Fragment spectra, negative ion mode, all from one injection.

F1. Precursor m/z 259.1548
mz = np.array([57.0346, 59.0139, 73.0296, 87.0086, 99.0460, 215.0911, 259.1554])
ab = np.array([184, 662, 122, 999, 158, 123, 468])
label = ["C3H5O-", "C2H3O2-", "C3H5O2-", "C3H3O3-", "C5H7O2-", "", "C13H23O5- (precursor)"]
-> The ion is C13H23O5-. RT 9.4 min. CE 30.

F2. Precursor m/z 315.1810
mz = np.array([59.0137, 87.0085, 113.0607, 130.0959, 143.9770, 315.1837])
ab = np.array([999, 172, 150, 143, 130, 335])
label = ["C2H3O2-", "C3H3O3-", "C6H9O2-", "", "", "C16H27O6- (precursor)"]
-> The ion is C16H27O6-. RT 9.4 min. CE 30.

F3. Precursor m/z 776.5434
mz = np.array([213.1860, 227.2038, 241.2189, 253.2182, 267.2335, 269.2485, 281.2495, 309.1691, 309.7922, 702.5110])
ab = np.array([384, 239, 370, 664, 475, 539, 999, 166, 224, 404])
label = ["C13H25O2-", "", "", "C16H29O2-", "C17H31O2-", "C17H33O2-", "C18H33O2-", "", "", ""]
-> phosphatidylcholine; PC 13:0_18:1; C39H76NO8P; [M+CH3COO]-. RT 9.4 min. CE 30.

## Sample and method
Organism or sample type: Caenorhabditis elegans
Mass spectrometer: Thermo Orbitrap ID-X Tribrid
This injection: method: negative mode lipidomics, C18; medium: NGM plates with OP50, 51 mM NaCl; genotype: osm-8(dr170) ptr-23(dr180) double mutant; material: whole worms (day 1 adults); time: day 1 adult; sample source: C.Elegans tissue
Project: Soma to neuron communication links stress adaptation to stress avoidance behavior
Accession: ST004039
